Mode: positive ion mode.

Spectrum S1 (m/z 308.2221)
76.0222 29
81.0705 28 C6H9+
84.0447 17 C4H6NO+
122.0603 68 C7H8NO+
123.0678 18
136.0757 57 C8H10NO+
162.0221 18
177.0547 25
179.0487 21
179.1306 73 C11H17NO+•
192.1388 28 C12H18NO+
214.8977 54
262.2166 61 C17H28NO+
277.1421 19
290.2115 397 C18H28NO2+
291.2172 28
295.0862 24
308.2228 999 C18H30NO3+ precursor
Interpretation: C18H30NO3+; most likely C18H29NO3 as [M+H]+. No structure assigned. Eluted at 348 s. Energy setting: 40.

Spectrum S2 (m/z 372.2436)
214.9534 19
251.1552 18 C17H19N2+
356.2123 303 C24H26N3+
357.2171 52
372.2435 999 C25H30N3+ precursor
Interpretation: Composition C25H30N3+; not identified further. Likely class: Benzene and substituted derivatives. Eluted at 370 s. Energy setting: 40.

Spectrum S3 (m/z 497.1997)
64.9781 11
249.1469 18 C13H22NaO3+
285.2067 10 C16H29O4+
289.0527 28 C9H14NaO9+
411.1989 100 C19H32NaO8+
453.2095 247 C21H34NaO9+
454.2153 10
497.1996 999 C22H34NaO11+ precursor
Interpretation: C22H34NaO11+; most likely C22H34O11 as [M+Na]+. No structure assigned. Eluted at 342 s. Energy setting: 40.

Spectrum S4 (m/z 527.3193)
64.9779 7
145.0610 11
185.0422 35 C6H10NaO5+
195.0478 5
203.0530 15 C6H12NaO6+
227.0533 10 C8H12NaO6+
300.9498 8
347.2556 38 C20H36NaO3+
365.1067 6
365.2654 30
383.2759 6
465.3195 28 C25H46NaO6+
467.2971 7
509.3107 19 C26H46NaO8+
527.3193 999 C26H48NaO9+ precursor
Interpretation: C26H48NaO9+; most likely C26H48O9 as [M+Na]+. No structure assigned. Eluted at 372 s. Energy setting: 40.

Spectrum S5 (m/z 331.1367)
169.0836 73 C7H14NaO3+
185.0424 62 C6H10NaO5+
203.0526 38 C6H12NaO6+
215.9336 25
316.0887 9
331.1365 999 C13H24NaO8+ precursor
Interpretation: C13H24NaO8+; most likely C13H24O8 as [M+Na]+. No structure assigned. Likely class: Fatty Acyls. Eluted at 342 s. Energy setting: 40.

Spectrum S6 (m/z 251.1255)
67.0550 37 C5H7+
79.0551 37 C6H7+
81.0705 91 C6H9+
93.0702 62 C7H9+
95.0499 40 C6H7O+
95.0859 73 C7H11+
105.0705 35 C8H9+
107.0855 58 C8H11+
121.1016 50 C9H13+
145.0289 47
145.1013 39 C11H13+
177.0544 78
219.0480 49
223.0143 42
224.9931 43
233.1552 38
241.0253 37
251.1266 999 C12H20NaO4+ precursor
Interpretation: Composition C12H20NaO4+; not identified further. This ion alone may not settle the call. Eluted at 361 s. Energy setting: 40.

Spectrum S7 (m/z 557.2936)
61.9188 24
61.9229 19
145.0282 15 C9H5O2+
177.0547 39 C10H9O3+
185.0420 20 C6H10NaO5+
203.0534 7 C6H12NaO6+
325.1982 11 C16H30NaO5+
337.1984 9 C17H30NaO5+
377.2285 27
395.2409 66 C20H36NaO6+
413.2552 12 C22H37O7+
437.2501 11
477.2808 8
495.2928 54 C25H44NaO8+
497.2714 12 C24H42NaO9+
499.2503 9
539.2798 25
557.2937 999 C26H46NaO11+ precursor
Interpretation: C26H46NaO11+; most likely C26H46O11 as [M+Na]+. No structure assigned. Eluted at 347 s. Energy setting: 40.

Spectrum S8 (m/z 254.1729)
216.8637 40
222.1465 999 C11H21NNaO2+
223.1500 41
254.1725 773 C12H25NNaO3+ precursor
Interpretation: Composition C12H25NNaO3+; not identified further. This ion alone may not settle the call. Eluted at 355 s. Energy setting: 40.

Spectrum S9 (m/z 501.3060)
79.0547 128 C6H7+
81.0705 487 C6H9+
93.0704 205 C7H9+
95.0496 879 C6H7O+
95.0859 147 C7H11+
104.9927 286
105.0704 160 C8H9+
107.0857 244 C8H11+
109.0651 999 C7H9O+
109.1014 297 C8H13+
121.1015 167 C9H13+
123.1167 355 C9H15+
133.1016 120 C10H13+
135.0808 198 C9H11O+
303.2316 293 C20H31O2+
321.2426 341 C20H33O3+
375.1767 343
415.1716 190
Interpretation: C26H45O9+; most likely C26H44O9 as [M+H]+. No structure assigned. Eluted at 341 s. Energy setting: 40.

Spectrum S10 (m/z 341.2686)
55.0549 379 C4H7+
64.9780 524
69.0704 426 C5H9+
81.0705 937 C6H9+
93.0705 673 C7H9+
95.0497 842 C6H7O+
95.0860 760 C7H11+
107.0857 441 C8H11+
109.0650 926 C7H9O+
109.1015 592 C8H13+
111.0808 999 C7H11O+
121.1011 516 C9H13+
123.1169 727 C9H15+
300.9438 351
305.2469 347
309.1676 418
323.0921 470
323.2588 429 C20H35O3+
Interpretation: Composition C20H37O4+; not identified further. Eluted at 354 s. Energy setting: 40.

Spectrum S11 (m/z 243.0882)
145.0761 36 C9H9N2+
170.0718 35 C10H8N3+
172.0871 330 C10H10N3+
173.0662 15
173.0930 14
198.0665 150 C11H8N3O+
200.0820 52 C11H10N3O+
211.0828 22
216.0771 260 C11H10N3O2+
229.0707 55
229.0940 37
243.0880 999 C12H11N4O2+ precursor
Interpretation: [M+H]+ of C12H10N4O2. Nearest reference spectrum lumichrome, Cc1cc2nc3[nH]c(=O)[nH]c(=O)c3nc2cc1C; the fit is partial, so an isomer is as likely. Compound class: Organoheterocyclic compounds / Pteridines and derivatives. Eluted at 349 s. Energy setting: 40.

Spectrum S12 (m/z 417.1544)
145.0647 74 C10H9O+
167.0702 999 C9H11O3+
173.0596 150 C11H9O2+
181.0495 359 C9H9O4+
233.0799 74
387.1432 137
417.1519 408 C22H25O8+ precursor
Interpretation: Composition C22H25O8+; not identified further. Likely class: Furanoid lignans. Eluted at 351 s. Energy setting: 40.
Possible structures for C22H26O9 [M+H-H2O]+ (probability): Ciwujiatone, COc1cc(C(=O)C2COC(c3cc(OC)c(O)c(OC)c3)C2CO)cc(OC)c1O (0.34); not listed (0.66)

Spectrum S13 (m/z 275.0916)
151.0389 999 C8H7O3+
275.0909 372 C15H15O5+ precursor
Interpretation: Composition C15H15O5+; not identified further. Eluted at 342 s. Energy setting: 40.

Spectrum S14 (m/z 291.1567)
55.0550 105 C4H7+
67.0549 50 C5H7+
69.0706 153 C5H9+
81.0705 167 C6H9+
83.0497 45 C5H7O+
83.0861 77 C6H11+
93.0704 77 C7H9+
95.0861 151 C7H11+
105.0704 48 C8H9+
107.0859 80 C8H11+
109.1015 106 C8H13+
119.0859 50 C9H11+
121.1016 53 C9H13+
123.1171 62 C9H15+
135.1168 51 C10H15+
137.1325 46 C10H17+
273.1858 47
291.1575 999 C15H24NaO4+ precursor
Interpretation: C15H24NaO4+; most likely C15H24O4 as [M+Na]+. No structure assigned. Eluted at 362 s. Energy setting: 40.

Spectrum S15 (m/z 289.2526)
67.0550 76 C5H7+
69.0706 115 C5H9+
81.0705 160 C6H9+
90.9772 418
93.0704 247 C7H9+
95.0496 518 C6H7O+
95.0860 160 C7H11+
105.0704 81 C8H9+
107.0859 119 C8H11+
109.0651 85 C7H9O+
109.1015 107 C8H13+
119.0860 89 C9H11+
121.1014 111 C9H13+
123.1171 83 C9H15+
220.9349 268
228.2324 113
271.2413 73
289.2526 999 C20H33O+ precursor
Interpretation: Composition C20H33O+; not identified further. Eluted at 368 s. Energy setting: 40.

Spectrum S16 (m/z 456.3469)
64.9781 35
67.0548 16 C5H7+
69.0705 18 C5H9+
81.0704 26 C6H9+
95.0859 24 C7H11+
107.0858 17 C8H11+
110.0964 15 C7H12N+
132.0811 15 C9H10N+
134.0966 27 C9H12N+
256.1688 37
274.1800 46 C17H24NO2+
300.9478 28
300.9892 16
399.2726 21
420.3265 17 C29H42NO+
438.3374 193 C29H44NO2+
439.3383 22
456.3482 999 C29H46NO3+ precursor
Interpretation: Ion formula probably C29H46NO3+. Eluted at 355 s. Energy setting: 40.

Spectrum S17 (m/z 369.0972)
64.9780 114
119.0493 100 C8H7O+
151.0395 102 C8H7O3+
175.0393 174 C10H7O3+
207.0651 432 C11H11O4+
215.0014 201
235.0759 109 C16H11O2+
237.0553 127 C15H9O3+
252.0786 118 C16H12O3+•
263.0705 129 C17H11O3+
265.0497 138 C16H9O4+
280.0731 139 C17H12O4+•
308.0679 642 C18H12O5+•
309.0732 133
323.0910 999 C19H15O5+
336.0627 108 C19H12O6+•
351.0871 430 C20H15O6+
369.0947 962 C20H17O7+ precursor
Interpretation: C20H17O7+; most likely C20H16O7 as [M+H]+. No structure assigned. Eluted at 373 s. Energy setting: 40.

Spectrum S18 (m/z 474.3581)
64.9780 163
95.0861 42 C7H11+
134.0966 60 C9H12N+
256.1695 49 C17H22NO+
274.1796 188
300.9411 58
300.9830 78
328.2629 308
363.0897 45
410.3389 45
438.3361 156 C29H44NO2+
456.3466 999 C29H46NO3+
457.3502 100
474.3581 855 C29H48NO4+ precursor
Interpretation: Ion formula probably C29H48NO4+. Eluted at 358 s. Energy setting: 40.

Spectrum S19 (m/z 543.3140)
64.9781 6
185.0428 10 C6H10NaO5+
203.0529 39 C6H12NaO6+
217.8634 9
217.8890 9
363.2499 36
381.2625 36 C20H38NaO5+
455.2604 9
481.3139 17 C25H46NaO7+
483.2908 7
525.3084 12
543.3137 999 C26H48NaO10+ precursor
Interpretation: C26H48NaO10+; most likely C26H48O10 as [M+Na]+. No structure assigned. Eluted at 364 s. Energy setting: 40.

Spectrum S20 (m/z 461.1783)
56.9657 36
58.9614 17
64.9781 99
129.0228 21
145.0285 119 C9H5O2+
177.0548 245 C10H9O3+
211.0967 20 C11H15O4+
214.7601 133
251.0922 225 C13H15O5+
273.0741 65 C13H14NaO5+
300.9511 26
327.1853 17
337.2037 17
355.2151 129
367.2146 18
415.2377 42
429.2175 22
461.1786 999 C22H30NaO9+ precursor
Interpretation: C22H30NaO9+; most likely C22H30O9 as [M+Na]+. No structure assigned. Likely class: Cinnamic acids and derivatives. Eluted at 359 s. Energy setting: 40.

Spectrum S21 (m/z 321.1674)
55.0550 42 C4H7+
67.0550 36 C5H7+
69.0706 45 C5H9+
81.0705 128 C6H9+
93.0704 55 C7H9+
95.0498 79 C6H7O+
95.0859 70 C7H11+
105.0703 40 C8H9+
107.0859 56 C8H11+
109.0652 192 C7H9O+
109.1015 67 C8H13+
111.0808 41 C7H11O+
121.1019 49 C9H13+
123.1170 71 C9H15+
261.1172 85
289.1408 69 C15H22NaO4+
303.2316 90
321.1679 999 C16H26NaO5+ precursor
Interpretation: C16H26NaO5+; most likely C16H26O5 as [M+Na]+. No structure assigned. Eluted at 352 s. Energy setting: 40.

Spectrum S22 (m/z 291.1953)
55.0550 376 C4H7+
67.0550 199 C5H7+
69.0706 487 C5H9+
79.0548 181 C6H7+
81.0705 550 C6H9+
83.0498 154 C5H7O+
83.0862 226 C6H11+
93.0704 269 C7H9+
95.0860 515 C7H11+
105.0703 177 C8H9+
107.0859 275 C8H11+
109.1016 339 C8H13+
119.0856 183 C9H11+
121.1014 220 C9H13+
123.1171 212 C9H15+
137.1324 146 C10H17+
273.1846 380 C18H25O2+
291.1955 999 C18H27O3+ precursor
Interpretation: Composition C18H27O3+; not identified further. Eluted at 365 s. Energy setting: 40.

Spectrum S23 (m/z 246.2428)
57.0706 44 C4H9+
70.0658 61
71.0863 11 C5H11+
84.9602 9
85.1019 8 C6H13+
88.0762 103
100.0760 9
102.0917 29
106.0866 64
158.9281 9
202.2166 6 C12H28NO+
228.2324 58 C14H30NO+
232.9271 9
246.2426 999 C14H32NO2+ precursor
Interpretation: Composition C14H32NO2+; not identified further. Eluted at 369 s. Energy setting: 40.

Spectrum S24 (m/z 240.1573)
69.0342 111 C4H5O+
69.0705 72 C5H9+
81.0704 51 C6H9+
83.0498 70 C5H7O+
93.0704 109 C7H9+
95.0860 63 C7H11+
111.0807 114 C7H11O+
129.0546 69 C6H9O3+
129.0911 68 C7H13O2+
143.0703 51 C7H11O3+
157.0863 91 C8H13O3+
177.0885 47
177.1274 52
195.1380 100
208.1309 999 C10H19NNaO2+
209.1150 169 C10H18NaO3+
216.7542 60
240.1577 606 C11H23NNaO3+ precursor
Interpretation: Composition C11H23NNaO3+; not identified further. This ion alone may not settle the call. Eluted at 345 s. Energy setting: 40.

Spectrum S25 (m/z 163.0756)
79.0548 40 C6H7+
84.9603 62
93.0703 49 C7H9+
99.9356 52
102.9683 92
103.0546 66 C8H7+
107.0859 76 C8H11+
117.9459 63
121.0649 858 C8H9O+
121.1013 54
122.0683 39
131.0491 107 C9H7O+
133.0284 61 C8H5O2+
135.0441 76 C8H7O2+
135.0806 38 C9H11O+
145.1013 63
149.0448 88
163.0751 999 C10H11O2+ precursor
Interpretation: Composition C10H11O2+; not identified further. Eluted at 345 s. Energy setting: 40.

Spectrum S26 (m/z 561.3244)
62.9824 9
64.9781 24
93.0701 7 C7H9+
147.0035 9
185.0434 23 C6H10NaO5+
203.0535 12 C6H12NaO6+
233.1961 7
289.1383 7
300.9691 11
311.2160 7
381.2620 71 C20H38NaO5+
399.2717 72 C20H40NaO6+
417.2845 12
479.2552 8
499.3276 44 C25H48NaO8+
501.2979 13
543.3138 24 C26H48NaO10+
561.3253 999 C26H50NaO11+ precursor
Interpretation: C26H50NaO11+; most likely C26H50O11 as [M+Na]+. No structure assigned. Eluted at 356 s. Energy setting: 40.

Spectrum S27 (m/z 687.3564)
185.0420 29 C6H10NaO5+
203.0531 29 C6H12NaO6+
300.9679 40 C6H5O14+
345.2399 38 C20H34NaO3+
363.2515 29 C20H36NaO4+
405.2586 16
445.2930 78 C25H42NaO5+
447.2720 15 C24H40NaO6+
455.2613 19 C22H40NaO8+
460.1371 11
463.2995 12
483.2975 12 C26H43O8+
507.2930 120 C26H44NaO8+
508.2884 11
525.3013 57
625.3577 32 C31H54NaO11+
669.3466 17 C32H54NaO13+
687.3554 999 C32H56NaO14+ precursor
Interpretation: C32H56NaO14+; most likely C32H56O14 as [M+Na]+. No structure assigned. Likely class: Prenol lipids. Eluted at 362 s. Energy setting: 40.

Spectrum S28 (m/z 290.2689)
55.0549 46 C4H7+
57.0707 68 C4H9+
67.0548 47 C5H7+
69.0705 69 C5H9+
70.0658 97
81.0704 111 C6H9+
88.0762 152
93.0703 66 C7H9+
95.0496 100 C6H7O+
95.0860 125 C7H11+
102.0918 88
105.0702 43 C8H9+
107.0859 49 C8H11+
109.1014 77 C8H13+
123.1170 48 C9H15+
228.2323 406 C14H30NO+
273.1841 62
290.2693 999 C16H36NO3+ precursor
Interpretation: Ion formula probably C16H36NO3+. Eluted at 369 s. Energy setting: 40.

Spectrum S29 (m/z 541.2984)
64.9781 13
81.0703 6 C6H9+
111.0805 9 C7H11O+
185.0422 22 C6H10NaO5+
203.0531 7 C6H12NaO6+
309.2052 13 C16H30NaO4+
321.1659 5
337.2356 9 C18H34NaO4+
361.2343 32
379.2457 71 C20H36NaO5+
383.1682 8 C17H28NaO8+
397.2542 16
439.2661 8 C22H40NaO7+
479.2975 59 C25H44NaO7+
481.2766 11 C24H42NaO8+
523.2878 21 C26H44NaO9+
541.2986 999 C26H46NaO10+ precursor
Interpretation: C26H46NaO10+; most likely C26H46O10 as [M+Na]+. No structure assigned. Eluted at 357 s. Energy setting: 40.

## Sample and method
Species: Triticum aestivum
Acquired on: Thermo Q Exactive HF-X Orbitrap
Method: positive polarity, C18
Material: grain
Extract: 80% methanol
Strain: Zhengmai 7698
This injection: chromatography: Reversed phase; Thermo Hypersil GOLD C18 (100 x 2.1mm, 1.9um); cultivar: ZM7698
Dataset: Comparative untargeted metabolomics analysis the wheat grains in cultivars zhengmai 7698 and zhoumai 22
